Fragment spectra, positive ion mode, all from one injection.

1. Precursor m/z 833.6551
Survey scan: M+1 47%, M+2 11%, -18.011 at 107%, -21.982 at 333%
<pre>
[86.062,21]
[86.097,129] = C5H12N+
[146.982,98] = C2H5NaO4P+
[184.074,55]
[610.596,23]
[628.603,14]
[650.589,1000]
[650.694,13]
[774.581,669] = C44H82NNaO6P+ (loss of C3H9N)
[833.654,366] = C47H91N2NaO6P+ precursor
</pre>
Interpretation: Likely formula C47H91N2O6P ([M+Na]+, ion C47H91N2NaO6P+). Class: Sphingolipids. (p = 0.99). Observed at 11.4 min. Collision energy 25.

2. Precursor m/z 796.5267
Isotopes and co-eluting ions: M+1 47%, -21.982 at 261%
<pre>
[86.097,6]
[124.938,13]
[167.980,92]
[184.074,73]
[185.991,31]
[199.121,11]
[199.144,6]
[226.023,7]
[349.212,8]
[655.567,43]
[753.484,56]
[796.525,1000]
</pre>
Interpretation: Not annotated. Observed at 11.1 min. Collision energy 25.

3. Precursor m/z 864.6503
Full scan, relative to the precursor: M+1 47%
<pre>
[86.097,54] = C5H12N+
[104.108,10]
[125.000,25]
[184.074,1000] = C5H15NO4P+
[810.597,14]
[864.648,49] = C50H91NO8P+ precursor
</pre>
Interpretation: Fragments are those of a phosphatidylcholine. Mass fits PC 42:5, C50H90NO8P, as [M+H]+. Observed at 11.4 min. Collision energy 25.

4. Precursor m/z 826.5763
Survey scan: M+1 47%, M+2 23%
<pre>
[86.097,145] = C5H12N+
[125.001,23]
[162.956,331] = C2H5KO4P+
[184.074,1000]
[551.498,12]
[552.508,29]
[605.552,36]
[643.516,18]
[767.502,382]
[826.575,242] = C44H86KNO8P+ precursor
</pre>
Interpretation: Lipid PC 36:1 (C44H86NO8P, [M+K]+); chains and positions are not fixed. This ion alone may not settle the call. (p = 0.92). Observed at 11.3 min. Collision energy 25.

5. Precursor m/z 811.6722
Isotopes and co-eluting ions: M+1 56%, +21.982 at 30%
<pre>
[86.097,80] = C5H12N+
[125.001,26]
[146.982,126]
[184.074,1000] = C5H15NO4P+
[606.556,44]
[627.536,20]
[628.538,122]
[751.525,10]
[752.532,86]
</pre>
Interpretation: Lipid SM 42:3;O2 (C47H91N2O6P, [M+H]+); chains and positions are not fixed. (p = 0.99). Observed at 11.4 min. Collision energy 25.

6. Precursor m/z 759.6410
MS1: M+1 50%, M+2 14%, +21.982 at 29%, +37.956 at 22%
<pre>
[86.097,41] = C5H12N+
[125.001,24]
[184.074,1000] = C5H15NO4P+
</pre>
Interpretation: Lipid SM 38:1;O2 (C43H87N2O6P, [M+H]+); chains and positions are not fixed. (p = 0.93). Observed at 11.4 min. Collision energy 25.

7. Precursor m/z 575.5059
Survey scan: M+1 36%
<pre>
[79.055,21] = C6H7+
[81.071,181] = C6H9+
[83.087,86] = C6H11+
[85.102,62] = C6H13+
[93.071,28] = C7H9+
[95.086,223] = C7H11+
[97.102,56] = C7H13+
[107.087,21] = C8H11+
[109.102,143] = C8H13+
[111.118,17] = C8H15+
[119.086,16] = C9H11+
[121.102,44] = C9H13+
[123.118,87] = C9H15+
[133.102,22] = C10H13+
[135.118,29] = C10H15+
[137.133,46] = C10H17+
[147.117,22] = C11H15+
[149.133,28] = C11H17+
[151.149,23] = C11H19+
[161.133,23] = C12H17+
[163.149,31] = C12H19+
[175.149,24] = C13H19+
[239.238,70] = C16H31O+
[245.228,39] = C18H29+
[263.238,106]
[313.275,62]
[319.265,20] = C21H35O2+
[575.506,1000] = C37H67O4+ precursor
</pre>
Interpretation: Likely formula C37H68O5 ([M+H-H2O]+, ion C37H67O4+). Class: Glycerolipids. (p = 0.95). Observed at 11.6 min. Collision energy 25.

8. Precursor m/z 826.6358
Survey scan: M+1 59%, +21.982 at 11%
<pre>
[86.097,104] = C5H12N+
[125.001,24]
[162.956,194]
[184.074,1000] = C5H15NO4P+
[551.503,14]
[552.513,37]
[605.554,20]
[643.506,13]
[767.502,222]
</pre>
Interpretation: The ion is C47H89NO8P+. Class: Glycerophospholipids. (p = 0.91). Observed at 11.3 min. Collision energy 25.

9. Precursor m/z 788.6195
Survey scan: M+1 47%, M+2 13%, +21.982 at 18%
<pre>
[86.097,41] = C5H12N+
[125.000,19]
[184.074,1000] = C5H15NO4P+
[788.620,58] = C44H87NO8P+ precursor
</pre>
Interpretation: Likely formula C44H86NO8P ([M+H]+, ion C44H87NO8P+). Class: Glycerophospholipids. (p = 0.99). Observed at 11.4 min. Collision energy 25.

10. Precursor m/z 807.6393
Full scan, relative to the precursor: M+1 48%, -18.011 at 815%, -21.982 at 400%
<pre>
[86.097,142] = C5H12N+
[146.982,113] = C2H5NaO4P+
[156.135,12]
[164.922,12]
[184.074,135]
[185.078,16]
[584.580,27]
[602.589,16]
[624.572,1000] = C40H75NNaO2+
[624.668,13]
[748.565,766]
[807.639,343] = C45H89N2NaO6P+ precursor
</pre>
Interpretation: Lipid SM 40:2;O2 (C45H89N2O6P, [M+Na]+); chains and positions are not fixed. (p = 0.94). Observed at 11.3 min. Collision energy 25.

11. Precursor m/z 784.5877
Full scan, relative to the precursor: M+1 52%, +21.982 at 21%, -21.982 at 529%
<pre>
[81.071,22]
[83.086,22]
[85.102,25]
[86.097,320] = C5H12N+
[95.087,21]
[97.102,16]
[109.101,20]
[123.118,16]
[125.001,16]
[146.982,997] = C2H5NaO4P+
[184.074,1000]
[185.057,12]
[185.078,50]
[186.077,16]
[231.964,12]
[239.238,22]
[441.240,36]
[469.269,34]
[569.102,14]
[579.536,356] = C35H72NaO4+
[599.562,61]
[599.658,14]
[600.562,115] = C36H74NO5+
[601.515,707]
[643.569,16]
[724.552,87]
[725.513,662] = C39H75NaO8P+ (loss of C3H9N)
[784.587,854] = C42H84NNaO8P+ precursor
</pre>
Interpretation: Ion formula probably C42H84NNaO8P+. Class: Glycerophospholipids. (p = 0.63). Observed at 11.3 min. Collision energy 25.

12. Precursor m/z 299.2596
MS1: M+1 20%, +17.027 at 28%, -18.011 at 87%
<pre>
[81.071,859] = C6H9+
[83.086,907] = C6H11+
[95.087,1000] = C7H11+
[97.102,927] = C7H13+
[107.086,303] = C8H11+
[109.102,635] = C8H13+
[111.117,517] = C8H15+
[121.102,316] = C9H13+
[123.117,450] = C9H15+
[125.133,224] = C9H17+
[133.102,468] = C10H13+
[135.117,241]
[137.133,250]
[141.128,367] = C9H17O+
[147.117,269] = C11H15+
[149.133,342] = C11H17+
[155.144,338] = C10H19O+
[161.133,420] = C12H17+
[164.921,293]
[175.150,384]
[226.778,448]
[235.243,229] = C17H31+ (loss of CH2O2 + H2O)
[245.227,710]
[253.254,260] = C17H33O+ (loss of CH2O2)
[257.175,316]
[263.238,582]
[270.922,234]
[299.258,424] = C18H35O3+ precursor
</pre>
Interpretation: The ion is C18H35O3+. (p = 1.00). Observed at 11.2 min. Collision energy 25.

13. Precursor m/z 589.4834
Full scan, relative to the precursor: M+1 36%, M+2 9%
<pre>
[285.244,8] = C17H33O3+
[311.260,6] = C19H35O3+
[339.290,9] = C19H40NaO3+
[361.273,9]
[589.483,1000] = C35H66NaO5+ precursor
</pre>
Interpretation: Likely formula C35H66O5 ([M+Na]+, ion C35H66NaO5+). Class: Glycerolipids. (p = 0.99). Observed at 11.3 min. Collision energy 25.

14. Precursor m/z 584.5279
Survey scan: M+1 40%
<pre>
[81.071,48] = C6H9+
[83.086,73] = C6H11+
[85.102,55] = C6H13+
[89.061,69]
[95.086,118] = C7H11+
[97.102,59] = C7H13+
[109.102,80] = C8H13+
[111.118,43] = C8H15+
[121.102,24]
[123.118,52] = C9H15+
[133.086,48]
[135.118,44] = C10H15+
[137.133,36]
[138.035,18]
[149.134,24]
[168.033,19]
[211.206,49] = C14H27O+
[237.222,39]
[239.239,43] = C16H31O+
[247.242,22]
[265.254,53]
[285.244,701]
[311.259,534]
[311.301,23]
[313.275,501]
[339.291,727]
[371.227,30]
[549.490,1000]
</pre>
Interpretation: [M+NH4]+ of DG 32:1, C35H66O5 (rule-based lipid annotation). Observed at 11.3 min. Collision energy 25.

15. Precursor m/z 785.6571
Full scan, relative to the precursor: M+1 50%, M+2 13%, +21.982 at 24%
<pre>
[86.097,43] = C5H12N+
[125.000,26]
[184.074,1000] = C5H15NO4P+
</pre>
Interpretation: Likely formula C45H89N2O6P ([M+H]+, ion C45H90N2O6P+). (p = 0.92). Observed at 11.5 min. Collision energy 25.

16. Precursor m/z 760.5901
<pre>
[86.097,42] = C5H12N+
[125.001,26]
[184.074,1000] = C5H15NO4P+
[185.077,111]
</pre>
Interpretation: Likely formula C42H82NO8P ([M+H]+, ion C42H83NO8P+). Class: Glycerophospholipids. (p = 0.93). Observed at 11.3 min. Collision energy 25.

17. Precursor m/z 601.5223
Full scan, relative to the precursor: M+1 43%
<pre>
[79.055,26] = C6H7+
[81.071,162] = C6H9+
[83.087,85] = C6H11+
[93.071,41] = C7H9+
[95.086,199] = C7H11+
[97.102,67] = C7H13+
[107.086,37] = C8H11+
[109.102,111] = C8H13+
[111.118,27] = C8H15+
[121.102,78] = C9H13+
[123.118,69] = C9H15+
[133.102,22] = C10H13+
[135.118,76] = C10H15+
[137.133,34] = C10H17+
[147.117,20] = C11H15+
[149.133,49] = C11H17+
[151.149,22] = C11H19+
[161.133,21] = C12H17+
[163.149,30] = C12H19+
[175.149,20] = C13H19+
[245.227,26]
[247.244,29] = C18H31+
[263.238,75]
[265.253,57]
[339.290,32]
[527.485,37] = C36H63O2+ (loss of C3H6O2)
[545.495,47]
[601.522,1000] = C39H69O4+ precursor
</pre>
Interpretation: Likely formula C39H70O5 ([M+H-H2O]+, ion C39H69O4+). Class: Glycerolipids. (p = 0.94). Observed at 11.6 min. Collision energy 25.

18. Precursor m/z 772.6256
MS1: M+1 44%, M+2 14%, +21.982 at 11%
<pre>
[86.097,41] = C5H12N+
[125.000,25]
[184.074,1000] = C5H15NO4P+
[630.553,17]
[631.559,110] = C40H73NO4+•
</pre>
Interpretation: ether phosphatidylcholine; PC O-36:2; C44H86NO7P; [M+H]+. Observed at 11.2 min. Collision energy 25.

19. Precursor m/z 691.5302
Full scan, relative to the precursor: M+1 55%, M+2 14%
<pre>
[172.875,11]
[339.290,23] = C19H40NaO3+
[353.247,28] = C22H34NaO2+
[361.275,8] = C21H38NaO3+
[387.290,11] = C23H40NaO3+
[409.272,25]
[691.530,1000] = C43H72NaO5+ precursor
</pre>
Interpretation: Likely formula C43H72O5 ([M+Na]+, ion C43H72NaO5+). Class: Glycerolipids. (p = 0.90). Observed at 11.4 min. Collision energy 25.

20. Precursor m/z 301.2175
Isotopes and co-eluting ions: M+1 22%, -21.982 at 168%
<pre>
[81.071,145] = C6H9+
[85.065,48] = C5H9O+
[93.071,139] = C7H9+
[95.087,66] = C7H11+
[107.086,53] = C8H11+
[109.102,70] = C8H13+
[119.086,40] = C9H11+
[121.102,177] = C9H13+
[133.102,32] = C10H13+
[135.117,76] = C10H15+
[137.098,37] = C9H13O+
[145.102,36] = C11H13+
[161.097,75] = C11H13O+
[163.112,94] = C11H15O+
[164.921,258]
[165.128,40] = C11H17O+
[177.129,34] = C12H17O+
[189.128,35] = C13H17O+
[191.144,470] = C13H19O+
[193.160,175] = C13H21O+
[201.128,45]
[205.122,33]
[219.139,37] = C14H19O2+ (loss of C6H10)
[220.147,141] = C14H20O2+•
[232.910,40]
[272.923,36]
[283.206,66]
[301.217,1000] = C20H29O2+ precursor
</pre>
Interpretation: The ion is C20H29O2+. (p = 0.99). Observed at 11.2 min. Collision energy 25.

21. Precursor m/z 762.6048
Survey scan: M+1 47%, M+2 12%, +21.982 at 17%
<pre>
[86.097,43] = C5H12N+
[125.000,20]
[184.074,1000] = C5H15NO4P+
[762.605,58] = C42H85NO8P+ precursor
</pre>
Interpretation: Lipid PC 34:0 (C42H84NO8P, [M+H]+); chains and positions are not fixed. (p = 0.93). Observed at 11.3 min. Collision energy 25.

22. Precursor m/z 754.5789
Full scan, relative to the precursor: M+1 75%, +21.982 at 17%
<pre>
[81.070,18]
[85.102,278] = C6H13+
[95.086,19]
[99.118,36]
[113.134,31]
[119.086,19]
[127.149,16]
[131.087,14]
[155.180,23]
[159.918,19]
[169.195,16]
[203.180,44]
[253.290,23]
[269.228,44]
[287.003,17]
[287.236,21]
[330.279,68]
[365.307,19]
[613.559,1000] = C41H73O3+
[613.669,20]
</pre>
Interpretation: The ion is C43H81NO7P+. Class: Glycerophospholipids. (p = 0.99). Observed at 11.3 min. Collision energy 25.

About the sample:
Sample origin: Mus musculus
Instrument: Thermo Q Exactive Plus Orbitrap
Time: 16 weeks
Material: liver
Method: positive mode, reversed phase C18
Genotype: wild type
Treatment: high-fat diet
Sample: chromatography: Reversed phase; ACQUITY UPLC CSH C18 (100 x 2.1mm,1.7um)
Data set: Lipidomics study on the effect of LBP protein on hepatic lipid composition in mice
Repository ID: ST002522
